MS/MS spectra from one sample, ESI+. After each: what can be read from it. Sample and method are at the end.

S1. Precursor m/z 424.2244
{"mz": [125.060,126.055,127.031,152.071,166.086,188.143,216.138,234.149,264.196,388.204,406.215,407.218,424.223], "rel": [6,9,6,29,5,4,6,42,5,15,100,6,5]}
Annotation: C23H35ClNO4+; most likely C23H34ClNO4 as [M+H]+. No structure assigned. (p = 0.91). RT 8.6 min.
Peaks:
  424.223 C23H35ClNO4+ (precursor)
  406.215 C23H33ClNO3+ (loss of H2O)
  388.204 C23H31ClNO2+ (loss of 2 H2O)
  264.196 C16H26NO2+
  234.149 C14H20NO2+
  216.138 C14H18NO+
  188.143 C13H18N+
  166.086 C9H12NO2+
  152.071 C8H10NO2+
  127.031 C7H8Cl+
  126.055 C6H8NO2+
  125.060 C7H9O2+

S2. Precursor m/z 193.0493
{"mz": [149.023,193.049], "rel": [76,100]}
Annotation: Composition C10H9O4+; not identified further. (p = 0.98). RT 9.3 min.
Possible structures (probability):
  4-[(2-hydroxyethoxy)carbonyl]benzoic acid, O=C(O)c1ccc(C(=O)OCCO)cc1 as [M+H-H2O]+ (0.14)
  3,4-dihydro-2,5-benzodioxocine-1,6-dione, O=C1OCCOC(=O)c2ccccc21 as [M+H]+ (0.09)
  3,6-dioxabicyclo[6.3.1]dodeca-1(12),8,10-triene-2,7-dione, O=C1OCCOC(=O)c2cccc1c2 as [M+H]+ (0.07)
  3,6-dioxabicyclo[6.2.2]dodeca-1(10),8,11-triene-2,7-dione, O=C1OCCOC(=O)c2ccc1cc2 as [M+H]+ (0.05)
  other (0.65)
Peaks:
  193.049 C10H9O4+ (precursor)
  149.023 C8H5O3+ (loss of C2H4O)

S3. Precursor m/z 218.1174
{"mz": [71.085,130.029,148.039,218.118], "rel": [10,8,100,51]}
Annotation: Composition C13H16NO2+; not identified further. (p = 1.00). RT 9.0 min.
Possible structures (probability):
  2-pentylisoindole-1,3-dione, CCCCCN1C(=O)c2ccccc2C1=O as [M+H]+ (0.17)
  2-(2,2-dimethylpropyl)isoindole-1,3-dione, CC(C)(C)CN1C(=O)c2ccccc2C1=O as [M+H]+ (0.05)
  2-[(2S)-2-methylbutyl]isoindole-1,3-dione, CCC(C)CN1C(=O)c2ccccc2C1=O as [M+H]+ (0.05)
  2-(3-methylbutyl)isoindole-1,3-dione, CC(C)CCN1C(=O)c2ccccc2C1=O as [M+H]+ (0.05)
  2-(3-methylbutylcarbamoyl)benzoic acid, CC(C)CCNC(=O)c1ccccc1C(=O)O as [M+H-H2O]+ (0.03)
  other (0.65)
Peaks:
  218.118 C13H16NO2+ (precursor)
  148.039 C8H6NO2+ (loss of C5H10)
  71.085 C5H11+

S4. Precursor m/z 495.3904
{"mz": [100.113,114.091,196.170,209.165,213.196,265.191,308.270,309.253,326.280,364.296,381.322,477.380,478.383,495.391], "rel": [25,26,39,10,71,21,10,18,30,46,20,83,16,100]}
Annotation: C27H51N4O4+; most likely C27H50N4O4 as [M+H]+. No structure assigned. (p = 0.85). RT 9.2 min.
Peaks:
  495.391 C27H51N4O4+ (precursor)
  477.380 C27H49N4O3+ (loss of H2O)
  381.322 C21H41N4O2+
  364.296 C21H38N3O2+
  326.280 C18H36N3O2+
  309.253 C18H33N2O2+
  308.270 C18H34N3O+
  265.191 C15H25N2O2+
  213.196 C12H25N2O+
  209.165 C12H21N2O+
  196.170 C12H22NO+
  114.091 C6H12NO+

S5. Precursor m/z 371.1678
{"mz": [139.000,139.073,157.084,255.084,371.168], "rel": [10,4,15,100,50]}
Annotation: C16H28NaO8+; most likely C16H28O8 as [M+Na]+. No structure assigned. (p = 0.98). RT 8.7 min.
Possible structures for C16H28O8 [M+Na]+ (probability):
  CCC(CO)(CO)COC(=O)C=CC(=O)OCC(CC)(CO)CO (in silico) (0.09)
  bis(2,6-dihydroxyhexyl) but-2-enedioate, O=C(C=CC(=O)OCC(O)CCCCO)OCC(O)CCCCO (0.08)
  bis(1,3-dimethoxy-2-methylpropan-2-yl) (Z)-but-2-enedioate, COCC(C)(COC)OC(=O)C=CC(=O)OC(C)(COC)COC (0.03)
  other (0.80)
Peaks:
  371.168 C16H28NaO8+ (precursor)
  255.084 C10H16NaO6+
  157.084 C6H14NaO3+
  139.073 C6H12NaO2+
  139.000 C4H4NaO4+

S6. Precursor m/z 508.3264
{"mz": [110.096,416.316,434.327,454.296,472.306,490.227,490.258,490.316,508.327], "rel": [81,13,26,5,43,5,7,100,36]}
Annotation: Composition C28H46NO7+; not identified further. (p = 0.99). RT 9.0 min.
Peaks:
  508.327 C28H46NO7+ (precursor)
  490.316 C28H44NO6+ (loss of H2O)
  472.306 C28H42NO5+ (loss of 2 H2O)
  454.296 C28H40NO4+ (loss of 3 H2O)
  434.327 C26H44NO4+ (loss of C2H2O3)
  416.316 C26H42NO3+ (loss of C2H4O4)
  110.096 C7H12N+

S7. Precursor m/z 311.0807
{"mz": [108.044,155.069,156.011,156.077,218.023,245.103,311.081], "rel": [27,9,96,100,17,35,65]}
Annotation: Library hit: Sulfadimethoxine; C12H14N4O4S; [M+H]+; O=S(=O)(Nc1cc(OC)nc(OC)n1)c1ccc(N)cc1. RT 9.0 min.
Peaks:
  311.081 C12H15N4O4S+ (precursor)
  245.103 C12H13N4O2+ (loss of H2O2S)
  218.023 C6H8N3O4S+ (loss of C6H7N)
  156.077 C6H10N3O2+
  156.011 C6H6NO2S+
  108.044 C6H6NO+

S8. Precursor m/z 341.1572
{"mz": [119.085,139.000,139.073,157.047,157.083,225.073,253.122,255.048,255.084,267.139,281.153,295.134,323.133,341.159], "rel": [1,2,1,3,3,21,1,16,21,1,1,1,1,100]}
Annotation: C15H26NaO7+; most likely C15H26O7 as [M+Na]+. No structure assigned. (p = 0.96). RT 9.0 min.
Peaks:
  341.159 C15H26NaO7+ (precursor)
  255.084 C10H16NaO6+ (loss of C5H10O)
  255.048 C9H12NaO7+ (loss of C6H14)
  225.073 C9H14NaO5+
  157.083 C6H14NaO3+
  157.047 C5H10NaO4+
  139.073 C6H12NaO2+
  139.000 C4H4NaO4+
  119.085 C9H11+

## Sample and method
Source given for the study: environmental samples
MS platform: Q Exactive
Preparation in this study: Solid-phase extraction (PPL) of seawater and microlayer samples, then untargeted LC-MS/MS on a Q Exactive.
This injection: material: total organic matter; extract: solid-phase extraction (PPL); setting: seaspray mesocosm
Title: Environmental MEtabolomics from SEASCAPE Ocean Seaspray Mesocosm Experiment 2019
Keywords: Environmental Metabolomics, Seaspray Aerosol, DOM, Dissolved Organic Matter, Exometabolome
